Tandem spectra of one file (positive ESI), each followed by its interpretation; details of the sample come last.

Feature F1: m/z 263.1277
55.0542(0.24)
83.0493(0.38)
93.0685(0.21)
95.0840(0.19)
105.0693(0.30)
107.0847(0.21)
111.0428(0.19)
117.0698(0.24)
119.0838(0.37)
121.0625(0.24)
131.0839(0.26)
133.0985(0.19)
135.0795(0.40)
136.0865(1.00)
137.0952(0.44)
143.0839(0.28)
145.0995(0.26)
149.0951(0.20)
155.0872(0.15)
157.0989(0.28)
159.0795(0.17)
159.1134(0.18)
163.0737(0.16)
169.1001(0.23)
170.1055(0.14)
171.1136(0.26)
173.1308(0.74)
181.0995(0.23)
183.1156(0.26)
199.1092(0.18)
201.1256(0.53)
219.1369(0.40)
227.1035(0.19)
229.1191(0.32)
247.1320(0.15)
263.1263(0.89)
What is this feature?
Best ion formula, uncertain: C15H19O4+. Confidence 0.68. tR 9.5 min.
Assigned peaks: 263.1263 = C15H19O4+ (precursor); 227.1035 = C15H15O2+ (2 H2O lost); 219.1369 = C14H19O2+ (CO2 lost); 201.1256 = C14H17O+ (CH2O3 lost); 199.1092 = C14H15O+ (CH2O2 + H2O lost); 183.1156 = C14H15+ (CH4O4 lost); 181.0995 = C14H13+ (CH6O4 lost); 173.1308 = C13H17+ (C2H2O4 lost); 169.1001 = C13H13+ (C2H6O4 lost); 163.0737 = C10H11O2+; 159.0795 = C11H11O+; 157.0989 = C12H13+; 149.0951 = C10H13O+; 143.0839 = C11H11+; 137.0952 = C9H13O+; 135.0795 = C9H11O+; 119.0838 = C9H11+; 117.0698 = C9H9+; 111.0428 = C6H7O2+; 107.0847 = C8H11+; 105.0693 = C8H9+; 95.0840 = C7H11+; 93.0685 = C7H9+; 83.0493 = C5H7O+; 55.0542 = C4H7+

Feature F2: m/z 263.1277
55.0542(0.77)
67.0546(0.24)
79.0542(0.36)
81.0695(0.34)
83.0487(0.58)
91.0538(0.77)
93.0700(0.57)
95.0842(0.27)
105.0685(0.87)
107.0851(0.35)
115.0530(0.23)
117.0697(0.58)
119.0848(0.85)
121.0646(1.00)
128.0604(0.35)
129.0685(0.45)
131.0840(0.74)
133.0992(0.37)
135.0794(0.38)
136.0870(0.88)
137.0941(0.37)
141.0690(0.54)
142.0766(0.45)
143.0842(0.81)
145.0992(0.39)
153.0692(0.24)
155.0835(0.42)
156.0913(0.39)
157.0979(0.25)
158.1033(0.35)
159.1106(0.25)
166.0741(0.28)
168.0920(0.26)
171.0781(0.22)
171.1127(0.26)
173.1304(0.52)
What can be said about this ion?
Likely formula C15H18O4 ([M+H]+, ion C15H19O4+). Confidence 0.93. tR 9.5 min.
Assigned peaks: 173.1304 = C13H17+ (C2H2O4 lost); 171.0781 = C12H11O+ (C3H8O3 lost); 155.0835 = C12H11+; 153.0692 = C12H9+; 143.0842 = C11H11+; 141.0690 = C11H9+; 137.0941 = C9H13O+; 135.0794 = C9H11O+; 121.0646 = C8H9O+; 119.0848 = C9H11+; 117.0697 = C9H9+; 115.0530 = C9H7+; 107.0851 = C8H11+; 105.0685 = C8H9+; 95.0842 = C7H11+; 93.0700 = C7H9+; 91.0538 = C7H7+; 83.0487 = C5H7O+; 81.0695 = C6H9+; 79.0542 = C6H7+; 67.0546 = C5H7+; 55.0542 = C4H7+
Chance of each structure for C15H18O4 [M+H]+: C=C1COC(=O)C12CC1(C)C(C)CCC3OC31C2=O (0.06); CC1=C2CC3C(C)C=CC(=O)C3(C)CC2(O)OC1=O (0.05); not listed (0.89)

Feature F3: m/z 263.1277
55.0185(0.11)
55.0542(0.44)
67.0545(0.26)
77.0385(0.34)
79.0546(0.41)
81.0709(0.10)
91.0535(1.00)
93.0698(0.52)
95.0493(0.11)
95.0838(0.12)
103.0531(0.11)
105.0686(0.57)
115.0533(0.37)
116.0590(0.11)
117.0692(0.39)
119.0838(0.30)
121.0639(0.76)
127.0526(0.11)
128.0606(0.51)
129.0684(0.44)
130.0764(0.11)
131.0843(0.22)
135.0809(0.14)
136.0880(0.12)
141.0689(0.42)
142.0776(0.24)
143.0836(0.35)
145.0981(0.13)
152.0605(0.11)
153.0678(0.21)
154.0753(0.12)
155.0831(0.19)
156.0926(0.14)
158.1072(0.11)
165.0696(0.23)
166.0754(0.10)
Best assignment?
Likely formula C15H18O4 ([M+H]+, ion C15H19O4+). Likely class: Prenol lipids. Confidence 0.95. tR 9.5 min.
Assigned peaks: 165.0696 = C13H9+ (C2H10O4 lost); 153.0678 = C12H9+; 143.0836 = C11H11+; 141.0689 = C11H9+; 135.0809 = C9H11O+; 127.0526 = C10H7+; 121.0639 = C8H9O+; 119.0838 = C9H11+; 117.0692 = C9H9+; 115.0533 = C9H7+; 105.0686 = C8H9+; 103.0531 = C8H7+; 95.0838 = C7H11+; 95.0493 = C6H7O+; 93.0698 = C7H9+; 91.0535 = C7H7+; 81.0709 = C6H9+; 79.0546 = C6H7+; 77.0385 = C6H5+; 67.0545 = C5H7+; 55.0542 = C4H7+; 55.0185 = C3H3O+

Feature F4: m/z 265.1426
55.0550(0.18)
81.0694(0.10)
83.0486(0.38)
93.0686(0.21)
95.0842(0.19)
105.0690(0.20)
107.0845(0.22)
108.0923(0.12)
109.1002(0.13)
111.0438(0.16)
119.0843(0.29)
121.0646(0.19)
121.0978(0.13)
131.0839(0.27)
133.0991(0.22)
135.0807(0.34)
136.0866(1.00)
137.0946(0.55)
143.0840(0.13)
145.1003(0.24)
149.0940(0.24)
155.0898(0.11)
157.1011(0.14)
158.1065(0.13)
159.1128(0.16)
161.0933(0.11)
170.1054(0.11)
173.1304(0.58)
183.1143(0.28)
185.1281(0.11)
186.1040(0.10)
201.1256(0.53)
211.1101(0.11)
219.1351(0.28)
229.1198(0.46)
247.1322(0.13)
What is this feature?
The ion is C15H21O4+. Likely class: Prenol lipids. Confidence 1.00. tR 9.5 min.
Assigned peaks: 247.1322 = C15H19O3+ (H2O lost); 229.1198 = C15H17O2+ (2 H2O lost); 219.1351 = C14H19O2+ (CH2O2 lost); 211.1101 = C15H15O+ (3 H2O lost); 201.1256 = C14H17O+ (CH2O2 + H2O lost); 183.1143 = C14H15+ (CH6O4 lost); 173.1304 = C13H17+ (C2H4O4 lost); 157.1011 = C12H13+; 149.0940 = C10H13O+; 143.0840 = C11H11+; 137.0946 = C9H13O+; 135.0807 = C9H11O+; 121.0646 = C8H9O+; 119.0843 = C9H11+; 111.0438 = C6H7O2+; 109.1002 = C8H13+; 107.0845 = C8H11+; 105.0690 = C8H9+; 95.0842 = C7H11+; 93.0686 = C7H9+; 83.0486 = C5H7O+; 81.0694 = C6H9+; 55.0550 = C4H7+

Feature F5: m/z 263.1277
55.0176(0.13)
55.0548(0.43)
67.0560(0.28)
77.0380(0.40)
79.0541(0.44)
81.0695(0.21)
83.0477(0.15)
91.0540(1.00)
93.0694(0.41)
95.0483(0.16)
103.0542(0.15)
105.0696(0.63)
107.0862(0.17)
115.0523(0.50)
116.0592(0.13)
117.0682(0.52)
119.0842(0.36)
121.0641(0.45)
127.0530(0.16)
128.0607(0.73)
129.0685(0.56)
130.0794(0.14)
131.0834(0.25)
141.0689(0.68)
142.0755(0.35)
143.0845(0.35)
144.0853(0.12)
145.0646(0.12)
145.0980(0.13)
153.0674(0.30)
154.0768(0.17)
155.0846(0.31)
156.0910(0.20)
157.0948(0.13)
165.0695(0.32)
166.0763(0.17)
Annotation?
Likely formula C15H18O4 ([M+H]+, ion C15H19O4+). Likely class: Prenol lipids. Confidence 0.96. tR 9.6 min.
Assigned peaks: 165.0695 = C13H9+ (C2H10O4 lost); 155.0846 = C12H11+; 145.0646 = C10H9O+; 143.0845 = C11H11+; 141.0689 = C11H9+; 127.0530 = C10H7+; 121.0641 = C8H9O+; 119.0842 = C9H11+; 117.0682 = C9H9+; 115.0523 = C9H7+; 107.0862 = C8H11+; 105.0696 = C8H9+; 103.0542 = C8H7+; 95.0483 = C6H7O+; 93.0694 = C7H9+; 91.0540 = C7H7+; 83.0477 = C5H7O+; 81.0695 = C6H9+; 79.0541 = C6H7+; 77.0380 = C6H5+; 55.0548 = C4H7+; 55.0176 = C3H3O+

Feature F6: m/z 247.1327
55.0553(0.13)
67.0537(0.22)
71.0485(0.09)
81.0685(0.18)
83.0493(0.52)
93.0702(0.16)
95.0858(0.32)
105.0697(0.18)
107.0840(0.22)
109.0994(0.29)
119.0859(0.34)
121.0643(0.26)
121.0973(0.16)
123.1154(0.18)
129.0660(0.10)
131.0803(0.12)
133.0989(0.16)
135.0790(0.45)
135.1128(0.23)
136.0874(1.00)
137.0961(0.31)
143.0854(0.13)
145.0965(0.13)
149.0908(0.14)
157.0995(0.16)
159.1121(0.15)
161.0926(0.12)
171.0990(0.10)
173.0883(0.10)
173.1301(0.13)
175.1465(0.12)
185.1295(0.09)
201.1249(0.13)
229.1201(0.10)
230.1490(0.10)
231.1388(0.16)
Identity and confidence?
The ion is C15H19O3+. Confidence 0.99. tR 9.6 min.
Assigned peaks: 229.1201 = C15H17O2+ (H2O lost); 201.1249 = C14H17O+ (CH2O2 lost); 175.1465 = C13H19+ (C2O3 lost); 173.1301 = C13H17+ (C2H2O3 lost); 157.0995 = C12H13+ (C3H6O3 lost); 143.0854 = C11H11+; 137.0961 = C9H13O+; 135.0790 = C9H11O+; 123.1154 = C9H15+; 121.0643 = C8H9O+; 119.0859 = C9H11+; 109.0994 = C8H13+; 107.0840 = C8H11+; 105.0697 = C8H9+; 95.0858 = C7H11+; 93.0702 = C7H9+; 83.0493 = C5H7O+; 81.0685 = C6H9+; 71.0485 = C4H7O+; 67.0537 = C5H7+; 55.0553 = C4H7+

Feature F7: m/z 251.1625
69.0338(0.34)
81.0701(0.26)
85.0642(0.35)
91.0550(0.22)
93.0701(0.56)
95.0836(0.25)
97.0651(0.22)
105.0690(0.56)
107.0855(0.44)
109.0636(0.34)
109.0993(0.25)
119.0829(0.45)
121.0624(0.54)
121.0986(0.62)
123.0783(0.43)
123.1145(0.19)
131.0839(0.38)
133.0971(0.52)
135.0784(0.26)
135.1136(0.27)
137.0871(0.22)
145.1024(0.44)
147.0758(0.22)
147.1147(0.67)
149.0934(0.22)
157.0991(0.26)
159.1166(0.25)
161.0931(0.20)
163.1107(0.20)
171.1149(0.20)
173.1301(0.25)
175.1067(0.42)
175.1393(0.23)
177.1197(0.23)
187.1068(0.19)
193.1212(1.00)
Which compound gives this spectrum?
The ion is C15H23O3+. Confidence 1.00. tR 9.6 min.
Assigned peaks: 193.1212 = C12H17O2+ (C3H6O lost); 173.1301 = C13H17+ (C2H6O3 lost); 171.1149 = C13H15+ (C2H8O3 lost); 163.1107 = C11H15O+ (C4H8O2 lost); 159.1166 = C12H15+ (C3H8O3 lost); 157.0991 = C12H13+ (C3H10O3 lost); 147.1147 = C11H15+; 135.0784 = C9H11O+; 123.0783 = C8H11O+; 109.0993 = C8H13+; 109.0636 = C7H9O+; 107.0855 = C8H11+; 105.0690 = C8H9+; 97.0651 = C6H9O+; 95.0836 = C7H11+; 93.0701 = C7H9+; 91.0550 = C7H7+; 85.0642 = C5H9O+; 81.0701 = C6H9+; 69.0338 = C4H5O+

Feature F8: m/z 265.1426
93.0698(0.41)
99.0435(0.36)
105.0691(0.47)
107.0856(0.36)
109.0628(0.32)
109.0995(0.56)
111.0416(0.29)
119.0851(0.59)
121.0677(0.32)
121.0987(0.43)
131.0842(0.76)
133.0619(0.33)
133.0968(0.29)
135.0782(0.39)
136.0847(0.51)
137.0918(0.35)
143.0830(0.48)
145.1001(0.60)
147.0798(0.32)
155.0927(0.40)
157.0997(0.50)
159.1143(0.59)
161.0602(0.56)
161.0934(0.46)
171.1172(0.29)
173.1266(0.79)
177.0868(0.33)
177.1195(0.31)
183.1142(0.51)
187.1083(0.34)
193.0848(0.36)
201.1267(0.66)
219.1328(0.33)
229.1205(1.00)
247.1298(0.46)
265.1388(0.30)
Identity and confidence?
The ion is C15H21O4+. Confidence 1.00. tR 9.6 min.
Assigned peaks: 247.1298 = C15H19O3+ (H2O lost); 229.1205 = C15H17O2+ (2 H2O lost); 201.1267 = C14H17O+ (CH2O2 + H2O lost); 193.0848 = C11H13O3+ (C4H8O lost); 183.1142 = C14H15+ (CH6O4 lost); 171.1172 = C13H15+ (C2H6O4 lost); 161.0602 = C10H9O2+; 157.0997 = C12H13+; 147.0798 = C10H11O+; 135.0782 = C9H11O+; 119.0851 = C9H11+; 109.0995 = C8H13+; 109.0628 = C7H9O+; 107.0856 = C8H11+; 105.0691 = C8H9+; 99.0435 = C5H7O2+; 93.0698 = C7H9+
Chance of each structure for C15H20O4 [M+H]+: Burrodin, C=C1C(=O)OC2CC(C)C3C(O)CC(=O)C3(C)CC12 (0.20); not listed (0.80)

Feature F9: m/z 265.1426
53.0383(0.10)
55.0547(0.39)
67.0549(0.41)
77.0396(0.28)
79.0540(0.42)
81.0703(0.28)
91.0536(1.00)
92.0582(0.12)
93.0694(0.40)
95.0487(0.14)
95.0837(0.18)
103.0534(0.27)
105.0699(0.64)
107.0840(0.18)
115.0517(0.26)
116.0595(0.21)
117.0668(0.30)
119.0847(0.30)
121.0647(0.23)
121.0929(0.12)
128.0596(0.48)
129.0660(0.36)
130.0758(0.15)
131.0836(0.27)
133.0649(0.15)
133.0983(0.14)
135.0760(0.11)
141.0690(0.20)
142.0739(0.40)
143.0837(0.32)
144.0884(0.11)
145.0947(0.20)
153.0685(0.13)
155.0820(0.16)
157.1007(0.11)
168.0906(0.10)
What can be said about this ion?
Likely formula C15H20O4 ([M+H]+, ion C15H21O4+). Likely class: Prenol lipids. Confidence 0.97. tR 9.6 min.
Assigned peaks: 157.1007 = C12H13+; 153.0685 = C12H9+; 143.0837 = C11H11+; 141.0690 = C11H9+; 133.0649 = C9H9O+; 121.0647 = C8H9O+; 119.0847 = C9H11+; 107.0840 = C8H11+; 105.0699 = C8H9+; 103.0534 = C8H7+; 95.0837 = C7H11+; 95.0487 = C6H7O+; 93.0694 = C7H9+; 91.0536 = C7H7+; 81.0703 = C6H9+; 79.0540 = C6H7+; 77.0396 = C6H5+; 67.0549 = C5H7+; 55.0547 = C4H7+; 53.0383 = C4H5+
Chance of each structure for C15H20O4 [M+H]+: C=C1C(=O)OCC1CC=C(C)CC1CC(C)C(=O)O1 (0.28); not listed (0.72)

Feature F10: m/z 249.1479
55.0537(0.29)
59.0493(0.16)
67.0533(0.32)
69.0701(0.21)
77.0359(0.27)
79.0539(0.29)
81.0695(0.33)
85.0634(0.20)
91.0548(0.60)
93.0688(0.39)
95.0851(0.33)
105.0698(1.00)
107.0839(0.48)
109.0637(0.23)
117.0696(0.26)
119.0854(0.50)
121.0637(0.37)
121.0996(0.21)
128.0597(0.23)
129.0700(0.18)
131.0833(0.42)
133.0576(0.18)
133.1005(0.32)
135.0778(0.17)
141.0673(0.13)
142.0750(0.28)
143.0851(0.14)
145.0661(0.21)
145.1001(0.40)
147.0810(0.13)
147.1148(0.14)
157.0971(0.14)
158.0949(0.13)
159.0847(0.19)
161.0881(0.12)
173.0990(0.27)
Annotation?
The ion is C15H21O3+. Likely class: Prenol lipids. Confidence 1.00. tR 9.7 min.
Assigned peaks: 147.1148 = C11H15+; 147.0810 = C10H11O+; 143.0851 = C11H11+; 121.0637 = C8H9O+; 119.0854 = C9H11+; 117.0696 = C9H9+; 109.0637 = C7H9O+; 107.0839 = C8H11+; 105.0698 = C8H9+; 95.0851 = C7H11+; 93.0688 = C7H9+; 91.0548 = C7H7+; 85.0634 = C5H9O+; 81.0695 = C6H9+; 79.0539 = C6H7+; 69.0701 = C5H9+; 67.0533 = C5H7+; 59.0493 = C3H7O+; 55.0537 = C4H7+

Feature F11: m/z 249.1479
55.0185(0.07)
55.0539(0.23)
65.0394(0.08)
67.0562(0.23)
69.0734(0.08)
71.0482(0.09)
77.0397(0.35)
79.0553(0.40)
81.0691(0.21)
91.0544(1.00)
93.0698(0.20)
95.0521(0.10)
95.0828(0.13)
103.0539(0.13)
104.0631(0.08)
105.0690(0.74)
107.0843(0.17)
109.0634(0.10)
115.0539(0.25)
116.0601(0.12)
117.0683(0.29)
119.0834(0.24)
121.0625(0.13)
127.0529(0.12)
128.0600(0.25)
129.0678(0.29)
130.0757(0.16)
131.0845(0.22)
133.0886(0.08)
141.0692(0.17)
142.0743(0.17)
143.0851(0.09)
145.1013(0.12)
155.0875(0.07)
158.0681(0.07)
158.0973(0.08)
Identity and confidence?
The ion is C15H21O3+. Likely class: Prenol lipids. Confidence 1.00. tR 9.7 min.
Assigned peaks: 143.0851 = C11H11+; 127.0529 = C10H7+; 119.0834 = C9H11+; 117.0683 = C9H9+; 115.0539 = C9H7+; 109.0634 = C7H9O+; 107.0843 = C8H11+; 105.0690 = C8H9+; 103.0539 = C8H7+; 93.0698 = C7H9+; 91.0544 = C7H7+; 81.0691 = C6H9+; 79.0553 = C6H7+; 77.0397 = C6H5+; 71.0482 = C4H7O+; 65.0394 = C5H5+; 55.0539 = C4H7+; 55.0185 = C3H3O+

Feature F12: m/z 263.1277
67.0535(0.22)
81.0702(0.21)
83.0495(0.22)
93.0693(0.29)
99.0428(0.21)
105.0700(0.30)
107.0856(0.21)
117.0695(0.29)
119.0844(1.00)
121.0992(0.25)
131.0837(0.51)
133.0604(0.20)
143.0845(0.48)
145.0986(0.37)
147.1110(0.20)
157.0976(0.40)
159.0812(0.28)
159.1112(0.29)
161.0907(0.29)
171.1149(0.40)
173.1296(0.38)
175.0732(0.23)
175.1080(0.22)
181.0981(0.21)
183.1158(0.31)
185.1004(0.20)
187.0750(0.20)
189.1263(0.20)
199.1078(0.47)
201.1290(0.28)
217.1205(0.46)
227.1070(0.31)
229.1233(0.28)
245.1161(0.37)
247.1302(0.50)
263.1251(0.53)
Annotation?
The ion is C15H19O4+. Confidence 1.00. tR 9.7 min.
Assigned peaks: 263.1251 = C15H19O4+ (precursor); 245.1161 = C15H17O3+ (H2O lost); 227.1070 = C15H15O2+ (2 H2O lost); 217.1205 = C14H17O2+ (CH2O2 lost); 189.1263 = C13H17O+ (C2H2O3 lost); 187.0750 = C12H11O2+ (C3H8O2 lost); 183.1158 = C14H15+ (CH4O4 lost); 175.0732 = C11H11O2+ (C4H8O2 lost); 171.1149 = C13H15+ (C2H4O4 lost); 159.0812 = C11H11O+; 143.0845 = C11H11+; 119.0844 = C9H11+; 117.0695 = C9H9+; 107.0856 = C8H11+; 105.0700 = C8H9+; 99.0428 = C5H7O2+; 93.0693 = C7H9+; 83.0495 = C5H7O+; 81.0702 = C6H9+; 67.0535 = C5H7+

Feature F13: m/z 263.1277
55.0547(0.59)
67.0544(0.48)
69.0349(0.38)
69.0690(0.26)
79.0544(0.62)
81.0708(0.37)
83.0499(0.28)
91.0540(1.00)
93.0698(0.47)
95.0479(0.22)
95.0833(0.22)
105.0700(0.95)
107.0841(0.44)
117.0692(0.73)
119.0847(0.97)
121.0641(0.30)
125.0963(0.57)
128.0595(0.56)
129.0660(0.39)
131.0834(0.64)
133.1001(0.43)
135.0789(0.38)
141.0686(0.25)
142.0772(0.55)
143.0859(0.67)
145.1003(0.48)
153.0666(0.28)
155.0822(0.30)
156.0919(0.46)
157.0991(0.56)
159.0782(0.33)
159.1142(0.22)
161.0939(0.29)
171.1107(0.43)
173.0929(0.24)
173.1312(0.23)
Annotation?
Likely formula C15H18O4 ([M+H]+, ion C15H19O4+). Confidence 0.95. tR 9.7 min.
Assigned peaks: 173.1312 = C13H17+ (C2H2O4 lost); 161.0939 = C11H13O+; 159.0782 = C11H11O+; 157.0991 = C12H13+; 143.0859 = C11H11+; 141.0686 = C11H9+; 135.0789 = C9H11O+; 125.0963 = C8H13O+; 121.0641 = C8H9O+; 119.0847 = C9H11+; 117.0692 = C9H9+; 107.0841 = C8H11+; 105.0700 = C8H9+; 95.0479 = C6H7O+; 93.0698 = C7H9+; 91.0540 = C7H7+; 83.0499 = C5H7O+; 81.0708 = C6H9+; 79.0544 = C6H7+; 69.0690 = C5H9+; 67.0544 = C5H7+; 55.0547 = C4H7+

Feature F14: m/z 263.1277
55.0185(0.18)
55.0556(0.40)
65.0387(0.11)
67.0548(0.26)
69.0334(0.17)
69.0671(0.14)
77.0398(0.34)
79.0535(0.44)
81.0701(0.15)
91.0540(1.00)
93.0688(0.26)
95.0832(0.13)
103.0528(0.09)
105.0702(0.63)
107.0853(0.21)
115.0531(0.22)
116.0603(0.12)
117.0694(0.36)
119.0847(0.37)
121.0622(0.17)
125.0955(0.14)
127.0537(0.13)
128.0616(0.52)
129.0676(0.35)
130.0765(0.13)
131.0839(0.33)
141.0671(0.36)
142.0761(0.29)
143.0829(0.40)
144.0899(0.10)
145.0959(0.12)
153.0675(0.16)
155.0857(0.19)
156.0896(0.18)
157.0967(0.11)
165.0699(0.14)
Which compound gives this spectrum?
Likely formula C15H18O4 ([M+H]+, ion C15H19O4+). Likely class: Prenol lipids. Confidence 0.96. tR 9.7 min.
Assigned peaks: 165.0699 = C13H9+ (C2H10O4 lost); 155.0857 = C12H11+; 127.0537 = C10H7+; 125.0955 = C8H13O+; 119.0847 = C9H11+; 117.0694 = C9H9+; 115.0531 = C9H7+; 107.0853 = C8H11+; 105.0702 = C8H9+; 103.0528 = C8H7+; 93.0688 = C7H9+; 91.0540 = C7H7+; 81.0701 = C6H9+; 79.0535 = C6H7+; 69.0334 = C4H5O+; 67.0548 = C5H7+; 65.0387 = C5H5+; 55.0185 = C3H3O+

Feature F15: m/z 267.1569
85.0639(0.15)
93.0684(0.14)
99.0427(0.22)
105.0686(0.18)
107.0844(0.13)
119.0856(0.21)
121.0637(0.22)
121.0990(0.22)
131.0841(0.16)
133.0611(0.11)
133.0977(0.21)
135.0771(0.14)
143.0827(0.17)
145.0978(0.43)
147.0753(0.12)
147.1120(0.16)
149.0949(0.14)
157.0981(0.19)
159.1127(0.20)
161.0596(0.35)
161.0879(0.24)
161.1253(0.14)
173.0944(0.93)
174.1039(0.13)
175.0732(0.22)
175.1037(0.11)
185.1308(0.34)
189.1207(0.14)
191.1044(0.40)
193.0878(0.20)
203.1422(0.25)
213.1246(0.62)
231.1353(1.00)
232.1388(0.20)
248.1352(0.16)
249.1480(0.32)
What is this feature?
The ion is C15H23O4+. Likely class: Prenol lipids. Confidence 1.00. tR 9.7 min.
Assigned peaks: 249.1480 = C15H21O3+ (H2O lost); 231.1353 = C15H19O2+ (2 H2O lost); 213.1246 = C15H17O+ (3 H2O lost); 203.1422 = C14H19O+ (CH2O2 + H2O lost); 191.1044 = C12H15O2+ (C3H8O2 lost); 185.1308 = C14H17+ (CH6O4 lost); 173.0944 = C12H13O+ (C3H10O3 lost); 149.0949 = C10H13O+; 121.0637 = C8H9O+; 119.0856 = C9H11+; 107.0844 = C8H11+; 105.0686 = C8H9+; 99.0427 = C5H7O2+; 93.0684 = C7H9+; 85.0639 = C5H9O+

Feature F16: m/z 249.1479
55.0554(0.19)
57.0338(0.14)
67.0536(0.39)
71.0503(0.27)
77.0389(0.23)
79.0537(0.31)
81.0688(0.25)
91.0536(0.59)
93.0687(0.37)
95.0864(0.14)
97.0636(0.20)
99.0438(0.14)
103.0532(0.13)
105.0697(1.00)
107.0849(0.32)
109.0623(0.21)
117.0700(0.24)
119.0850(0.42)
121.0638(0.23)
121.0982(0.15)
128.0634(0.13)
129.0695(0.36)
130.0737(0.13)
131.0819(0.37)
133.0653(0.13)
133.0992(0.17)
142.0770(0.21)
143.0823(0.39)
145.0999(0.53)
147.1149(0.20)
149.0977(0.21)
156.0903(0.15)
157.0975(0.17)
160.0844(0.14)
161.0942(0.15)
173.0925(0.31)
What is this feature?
The ion is C15H21O3+. Likely class: Prenol lipids. Confidence 1.00. Possibly an in-source product of F15. tR 9.8 min.
Assigned peaks: 161.0942 = C11H13O+ (C4H8O2 lost); 147.1149 = C11H15+; 133.0653 = C9H9O+; 121.0638 = C8H9O+; 119.0850 = C9H11+; 117.0700 = C9H9+; 107.0849 = C8H11+; 105.0697 = C8H9+; 103.0532 = C8H7+; 99.0438 = C5H7O2+; 97.0636 = C6H9O+; 95.0864 = C7H11+; 93.0687 = C7H9+; 91.0536 = C7H7+; 81.0688 = C6H9+; 79.0537 = C6H7+; 77.0389 = C6H5+; 71.0503 = C4H7O+; 67.0536 = C5H7+; 57.0338 = C3H5O+; 55.0554 = C4H7+

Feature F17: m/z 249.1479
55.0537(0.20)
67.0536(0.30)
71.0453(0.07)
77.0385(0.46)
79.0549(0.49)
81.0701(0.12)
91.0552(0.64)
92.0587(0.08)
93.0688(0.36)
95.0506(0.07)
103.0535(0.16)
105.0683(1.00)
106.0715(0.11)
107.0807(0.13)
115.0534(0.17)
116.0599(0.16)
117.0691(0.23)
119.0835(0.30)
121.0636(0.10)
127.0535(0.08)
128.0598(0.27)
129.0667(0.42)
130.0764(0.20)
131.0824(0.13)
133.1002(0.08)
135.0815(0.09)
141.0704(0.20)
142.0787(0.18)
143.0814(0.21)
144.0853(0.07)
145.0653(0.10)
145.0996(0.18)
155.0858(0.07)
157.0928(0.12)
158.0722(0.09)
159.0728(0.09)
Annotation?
The ion is C15H21O3+. Likely class: Prenol lipids. Confidence 1.00. May be an in-source fragment of F15. tR 9.8 min.
Assigned peaks: 155.0858 = C12H11+ (C3H10O3 lost); 145.0653 = C10H9O+; 127.0535 = C10H7+; 121.0636 = C8H9O+; 119.0835 = C9H11+; 117.0691 = C9H9+; 115.0534 = C9H7+; 105.0683 = C8H9+; 103.0535 = C8H7+; 93.0688 = C7H9+; 91.0552 = C7H7+; 81.0701 = C6H9+; 79.0549 = C6H7+; 77.0385 = C6H5+; 67.0536 = C5H7+; 55.0537 = C4H7+

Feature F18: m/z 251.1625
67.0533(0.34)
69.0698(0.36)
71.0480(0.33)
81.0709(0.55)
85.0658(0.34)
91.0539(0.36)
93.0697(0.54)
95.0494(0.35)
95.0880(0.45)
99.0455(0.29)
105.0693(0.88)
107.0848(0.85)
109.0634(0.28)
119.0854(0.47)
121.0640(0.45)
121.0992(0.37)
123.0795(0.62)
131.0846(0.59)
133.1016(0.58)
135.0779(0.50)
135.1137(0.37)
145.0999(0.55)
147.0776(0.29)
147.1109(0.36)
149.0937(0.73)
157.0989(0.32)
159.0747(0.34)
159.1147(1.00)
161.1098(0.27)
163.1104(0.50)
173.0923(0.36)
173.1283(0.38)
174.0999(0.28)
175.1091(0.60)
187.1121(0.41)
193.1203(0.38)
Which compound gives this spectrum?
Likely formula C15H22O3 ([M+H]+, ion C15H23O3+). Confidence 0.91. tR 9.8 min.
Assigned peaks: 193.1203 = C12H17O2+ (C3H6O lost); 187.1121 = C13H15O+ (C2H8O2 lost); 163.1104 = C11H15O+ (C4H8O2 lost); 159.1147 = C12H15+ (C3H8O3 lost); 157.0989 = C12H13+ (C3H10O3 lost); 123.0795 = C8H11O+; 121.0640 = C8H9O+; 119.0854 = C9H11+; 109.0634 = C7H9O+; 107.0848 = C8H11+; 105.0693 = C8H9+; 95.0494 = C6H7O+; 93.0697 = C7H9+; 91.0539 = C7H7+; 85.0658 = C5H9O+; 81.0709 = C6H9+; 71.0480 = C4H7O+; 69.0698 = C5H9+; 67.0533 = C5H7+

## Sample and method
Source: Sarcandra hainanensis
Instrument: 6520B Q-TOF LC/MS
Study design: UPLC-MS/MS profiling of a Sarcandra hainanensis plant extract to discover lindenane sesquiterpenoids. Runs differ only by the precursor m/z range acquired; there is no comparison between experimental groups.
Material: plant extract
Study: UPLC-MS/MS data of Sarcandra hainanensis extract
MassIVE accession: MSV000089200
